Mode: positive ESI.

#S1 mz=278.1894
278.189:100[C20H24N+ (precursor)] 234.133:2 233.131:19[C18H17+ loss of C2H7N] 218.110:3 205.101:3[C16H13+ loss of C4H11N] 191.085:5[C15H11+ loss of C5H13N] 155.086:1[C12H11+ loss of C8H13N] 117.069:3[C9H9+ loss of C11H15N] 105.070:3[C8H9+ loss of C12H15N] 91.054:3[C7H7+ loss of C13H17N]
ID: The ion is C20H24N+. Likely class: Dibenzocycloheptenes. It comes off at 4.1 min.

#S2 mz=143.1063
143.107:72[C8H15O2+ (precursor)] 126.099:13 125.095:100[C8H13O+ loss of H2O] 107.085:5[C8H11+ loss of 2 H2O] 97.101:20[C7H13+ loss of CH2O2] 84.042:9 83.086:7[C6H11+ loss of C2H4O2]
ID: Likely formula C8H14O2 ([M+H]+, ion C8H15O2+). Likely class: Lactones. It comes off at 2.7 min.
Possible structures for C8H14O2 [M+H]+ (probability): CCCC1CCCC(=O)O1 0.21; gamma-Octanolactone, CCCCC1CCC(=O)O1 0.12; none of these 0.67

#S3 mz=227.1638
227.164:88[C13H23O3+ (precursor)] 210.155:15 209.154:100[C13H21O2+ loss of H2O] 192.147:8 191.141:24[C13H19O+ loss of 2 H2O] 167.144:10 151.112:13[C10H15O+ loss of C3H8O2] 127.111:75[C8H15O+ loss of C5H8O2] 109.100:15[C8H13+ loss of C5H10O3] 99.043:9[C5H7O2+ loss of C8H16O]
ID: The ion is C13H23O3+. It comes off at 3.0 min.

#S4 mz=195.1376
195.138:100[C12H19O2+ (precursor)] 177.130:13 159.113:16 149.131:18[C11H17+ loss of CH2O2] 135.115:9[C10H15+ loss of C2H4O2] 121.098:8 111.078:13 95.085:10[C7H11+ loss of C5H8O2] 93.069:12[C7H9+ loss of C5H10O2] 81.070:11[C6H9+ loss of C6H10O2]
ID: The ion is C12H19O2+. It comes off at 4.2 min.

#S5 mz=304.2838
304.284:100[C17H38NO3+ (precursor)] 286.275:14[C17H36NO2+ loss of H2O] 285.187:6 268.263:20[C17H34NO+ loss of 2 H2O] 256.263:7[C16H34NO+ loss of CH4O2] 219.174:7 159.119:7 137.130:6 107.085:14[C8H11+ loss of C9H27NO3] 91.055:7[C7H7+]
ID: The ion is C17H38NO3+. It comes off at 5.2 min.

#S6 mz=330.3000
330.298:62[C19H40NO3+ (precursor)] 313.292:16 312.291:37[C19H38NO2+ loss of H2O] 295.277:27 294.280:100[C19H36NO+ loss of 2 H2O] 292.262:10 277.247:9 274.248:8 264.269:19[C18H34N+ loss of CH6O3] 112.074:7
ID: Likely formula C19H39NO3 ([M+H]+, ion C19H40NO3+). It comes off at 5.2 min.

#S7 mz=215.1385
215.139:40[C10H19N2O3+ (precursor)] 197.129:15[C10H17N2O2+ loss of H2O] 173.139:9 172.133:100[C9H18NO2+ loss of HNCO] 160.113:6 157.067:4 155.105:4 154.121:45[C9H16NO+ loss of CH3NO2] 145.067:4 109.099:8
ID: Likely formula C10H18N2O3 ([M+H]+, ion C10H19N2O3+). It comes off at 2.6 min.
Possible structures for C10H18N2O3 [M+H]+ (probability): Dethiobiotin, CC1NC(=O)NC1CCCCCC(=O)O 0.38; 2-[1-[(carbamoylamino)methyl]cyclohexyl]acetic acid, NC(=O)NCC1(CC(=O)O)CCCCC1 0.16; none of these 0.46

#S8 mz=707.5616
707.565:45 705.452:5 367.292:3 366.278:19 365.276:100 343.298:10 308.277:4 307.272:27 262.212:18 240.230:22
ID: The ion is C38H76N4NaO6+. Likely class: Carboxylic acids and derivatives. It comes off at 4.6 min.

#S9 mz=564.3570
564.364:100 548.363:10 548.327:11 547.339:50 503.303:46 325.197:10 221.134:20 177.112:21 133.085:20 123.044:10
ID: No annotation. It comes off at 2.8 min.

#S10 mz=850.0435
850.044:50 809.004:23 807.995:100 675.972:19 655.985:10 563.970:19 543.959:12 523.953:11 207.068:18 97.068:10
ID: No confident match or formula. It comes off at 4.3 min.

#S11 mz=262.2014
245.138:11 228.168:15 227.163:100[C13H23O3+ loss of H2O + NH3] 227.126:10 169.116:10 165.086:6 151.108:8 99.081:8[C6H11O+ loss of C7H17NO3] 99.045:8[C5H7O2+ loss of C8H21NO2] 97.098:7
ID: The ion is C13H28NO4+. It comes off at 2.9 min.

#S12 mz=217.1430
204.130:18 203.128:100[C10H19O4+ loss of CH2] 189.108:40 171.101:7[C9H15O3+ loss of C2H6O] 157.087:9[C8H13O3+ loss of C3H8O] 129.091:9[C7H13O2+ loss of C4H8O2] 125.094:6 111.084:24 107.086:8[C8H11+ loss of C3H10O4] 97.101:10[C7H13+ loss of C4H8O4]
ID: Likely formula C11H20O4 ([M+H]+, ion C11H21O4+). It comes off at 4.9 min.
Possible structures for C11H20O4 [M+H]+ (probability): Dimethyl azelate, COC(=O)CCCCCCCC(=O)OC 0.41; Undecanedioic acid, O=C(O)CCCCCCCCCC(=O)O 0.06; 10-Methoxy-10-oxodecanoic acid, COC(=O)CCCCCCCCC(=O)O 0.04; none of these 0.49

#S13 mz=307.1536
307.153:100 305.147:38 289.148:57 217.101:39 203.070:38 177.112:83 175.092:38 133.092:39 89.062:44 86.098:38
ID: No annotation. It comes off at 2.9 min.

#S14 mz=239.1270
239.124:4 164.080:8 163.074:100[C10H11O2+ loss of C3H8O2] 117.091:16[C6H13O2+ loss of C7H6O2] 106.035:4 105.034:16[C7H5O+ loss of C6H14O3]
ID: Likely formula C13H18O4 ([M+H]+, ion C13H19O4+). Likely class: Benzene and substituted derivatives. It comes off at 4.1 min.
Possible structures for C13H18O4 [M+H]+ (probability): 1-(2-hydroxypropoxy)propan-2-yl benzoate, CC(O)COCC(C)OC(=O)c1ccccc1 0.30; 3-(3-hydroxypropoxy)propyl benzoate, O=C(OCCCOCCCO)c1ccccc1 0.12; 2-(2-hydroxypropoxy)propyl benzoate, CC(O)COC(C)COC(=O)c1ccccc1 0.06; 1-(1-hydroxypropan-2-yloxy)propan-2-yl benzoate, CC(CO)OCC(C)OC(=O)c1ccccc1 0.06; 2-(1-hydroxypropan-2-yloxy)propyl benzoate, CC(CO)OC(C)COC(=O)c1ccccc1 0.03; none of these 0.43

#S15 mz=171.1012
153.089:11 143.106:6[C8H15O2+ loss of CO] 126.100:7 125.096:100[C8H13O+ loss of CH2O2] 117.069:5[C9H9+ loss of 3 H2O] 107.084:13[C8H11+ loss of CH2O2 + H2O] 101.099:3 97.101:68[C7H13+ loss of C2H2O3] 83.085:11[C6H11+ loss of C3H4O3] 83.051:3
ID: The ion is C9H15O3+. It comes off at 3.1 min.

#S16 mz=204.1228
204.124:80[C9H18NO4+ (precursor)] 187.118:3 186.113:10[C9H16NO3+ loss of H2O] 159.121:6 158.119:100[C8H16NO2+ loss of CH2O2] 132.104:4 120.083:3 111.042:2 86.096:6[C5H12N+ loss of C4H6O4]
ID: The ion is C9H18NO4+. Likely class: Carboxylic acids and derivatives. It comes off at 2.6 min.

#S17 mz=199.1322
181.122:10[C11H17O2+ loss of H2O] 171.137:28[C10H19O2+ loss of CO] 171.105:11 153.090:13[C9H13O2+ loss of C2H6O] 135.078:30 125.095:100[C8H13O+ loss of C3H6O2] 108.093:8 107.086:15[C8H11+ loss of C3H8O3] 97.100:42[C7H13+ loss of C4H6O3] 93.069:14[C7H9+ loss of C4H10O3]
ID: The ion is C11H19O3+. It comes off at 4.3 min.

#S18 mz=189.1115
189.111:100[C9H17O4+ (precursor)] 172.107:3 171.101:15[C9H15O3+ loss of H2O] 153.089:1 143.108:1[C8H15O2+ loss of CH2O2] 126.101:1 125.096:14[C8H13O+ loss of CH2O2 + H2O] 107.083:2 97.102:8[C7H13+ loss of C2H4O4] 83.085:1[C6H11+ loss of C3H6O4]
ID: Neutral formula C9H16O4 ([M+H]+); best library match Azelaic acid, SMILES C(=O)(O)CCCCCCCC(=O)O. Shorthand FA 9:1;O2. Class: Lipids and lipid-like molecules / Fatty Acyls. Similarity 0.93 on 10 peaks. It comes off at 3.1 min.

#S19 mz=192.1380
192.138:100[C12H18NO+ (precursor)] 175.148:3 161.060:1 135.113:1 131.047:2 120.051:2 119.048:14[C8H7O+ loss of C4H11N] 109.003:1 108.972:1
ID: The ion is C12H18NO+. Likely class: Benzene and substituted derivatives. It comes off at 4.2 min.

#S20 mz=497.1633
314.097:11 313.092:38[C14H17O8+ loss of C9H12O4] 295.082:27[C14H15O7+] 275.090:7[C15H15O5+] 186.086:7 185.081:51[C9H13O4+] 170.050:9 169.048:27[C8H9O4+] 152.042:8 151.039:100[C8H7O3+]
ID: Likely formula C23H28O12 ([M+H]+, ion C23H29O12+). Likely class: Tannins. It comes off at 3.3 min.
Possible structures for C23H28O12 [M+H]+ (probability): COc1cc(C(=O)OCC2OC(Oc3cc(OC)c(OC)c(OC)c3)C(O)C(O)C2O)ccc1O 0.44; none of these 0.56

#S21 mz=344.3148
344.315:25[C20H42NO3+ (precursor)] 327.311:7 326.304:26[C20H40NO2+ loss of H2O] 309.299:18 308.293:100[C20H38NO+ loss of 2 H2O] 306.279:7 290.281:4 288.266:4 278.282:14[C19H36N+ loss of CH6O3] 225.219:5[C15H29O+ loss of C5H13NO2]
ID: Likely formula C20H41NO3 ([M+H]+, ion C20H42NO3+). It comes off at 5.5 min.

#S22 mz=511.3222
509.257:4 343.104:6 268.162:12 267.157:100 181.049:27[C9H9O4+]
ID: The ion is C26H48NaO8+. It comes off at 3.0 min.

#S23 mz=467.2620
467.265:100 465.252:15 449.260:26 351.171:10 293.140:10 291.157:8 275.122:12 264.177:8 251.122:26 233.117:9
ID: Not annotated. It comes off at 4.0 min.

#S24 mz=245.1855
245.184:100[C12H25N2O3+ (precursor)] 229.142:3 228.164:3 211.132:5 209.134:3 153.092:3[C9H13O2+ loss of C3H12N2O] 132.103:6[C6H14NO2+ loss of C6H11NO] 87.100:4 86.097:27[C5H12N+ loss of C7H13NO3] 84.044:3[C4H6NO+ loss of C8H19NO2]
ID: Likely formula C12H24N2O3 ([M+H]+, ion C12H25N2O3+). Likely class: Carboxylic acids and derivatives. It comes off at 2.3 min.
Possible structures for C12H24N2O3 [M+H]+ (probability): Leucylleucine, CC(C)CC(N)C(=O)NC(CC(C)C)C(=O)O 0.17; H-Leu-Ile-OH, CCC(C)C(NC(=O)C(N)CC(C)C)C(=O)O 0.05; none of these 0.78

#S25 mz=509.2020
344.108:3 343.103:28[C15H19O9+ loss of C10H14O2] 325.092:4 233.076:2 199.058:13[C9H11O5+] 183.056:2 182.052:12 181.048:100[C9H9O4+]
ID: Likely formula C25H32O11 ([M+H]+, ion C25H33O11+). Likely class: Tannins. It comes off at 3.3 min.

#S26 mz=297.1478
297.152:43 280.152:17 279.137:100[C19H19O2+ loss of H2O] 253.110:15 242.091:12 241.083:18 225.091:21[C15H13O2+ loss of C4H8O] 211.074:62[C14H11O2+ loss of C5H10O] 199.078:16 107.048:11[C7H7O+ loss of C12H14O2]
ID: The ion is C19H21O3+. It comes off at 3.4 min.
Possible structures for C19H20O3 [M+H]+ (probability): Cryptotanshinone, CC1COC2=C1C(=O)C(=O)c1c2ccc2c1CCCC2(C)C 0.11; CC1CC2=C(O1)c1ccc3c(c1C(=O)C2=O)CCCC3(C)C 0.10; none of these 0.79

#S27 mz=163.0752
163.075:100[C10H11O2+ (precursor)] 106.037:2 105.034:32[C7H5O+ loss of C3H6O]
ID: The ion is C10H11O2+. Possibly formed in the source. It comes off at 6.1 min.

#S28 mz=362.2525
362.252:14[C18H36NO6+ (precursor)] 344.241:20[C18H34NO5+ loss of H2O] 327.238:19 326.234:100[C18H32NO4+ loss of 2 H2O] 308.221:29[C18H30NO3+ loss of 3 H2O] 280.225:9[C17H30NO2+ loss of CH6O4] 251.201:34[C16H27O2+ loss of C2H9NO4] 233.187:15 215.182:10 137.061:10[C8H9O2+]
ID: Likely formula C18H35NO6 ([M+H]+, ion C18H36NO6+). Likely class: Carboxylic acids and derivatives. It comes off at 3.2 min.
Possible structures for C18H35NO6 [M+H]+ (probability): O=C(O)CNC(=O)CCCCCCCC(O)C(O)CCCCCCO (in silico) 0.17; none of these 0.83

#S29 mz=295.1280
295.128:100[C14H19N2O5+ (precursor)] 278.145:17 278.095:13 186.095:8 167.090:23 166.086:57[C9H12NO2+ loss of C5H7NO3] 136.074:17[C8H10NO+ loss of C6H9NO4] 130.046:17 120.081:26[C8H10N+ loss of C6H9NO5] 89.060:11[C4H9O2+]
ID: Likely formula C14H18N2O5 ([M+H]+, ion C14H19N2O5+). Likely class: Carboxylic acids and derivatives. It comes off at 1.9 min.
Possible structures for C14H18N2O5 [M+H]+ (probability): Glutamylphenylalanine, NC(CCC(=O)NC(Cc1ccccc1)C(=O)O)C(=O)O 0.34; none of these 0.66

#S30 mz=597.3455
595.347:8 273.241:10[C16H33O3+] 256.238:15 255.233:100[C16H31O2+] 237.221:11[C16H29O+] 219.212:15[C16H27+] 186.155:3 163.061:11[C6H11O5+] 145.049:4[C6H9O4+] 127.040:4
ID: Likely formula C28H52O13 ([M+H]+, ion C28H53O13+). It comes off at 4.5 min.

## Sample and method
Species: Homo sapiens
Instrument: maXis
Preparation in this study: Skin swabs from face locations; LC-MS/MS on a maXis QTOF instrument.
Treatment: Colgate facial cleanser
Time: day 1, 24 hours after first use
Material: facial skin swab
Title: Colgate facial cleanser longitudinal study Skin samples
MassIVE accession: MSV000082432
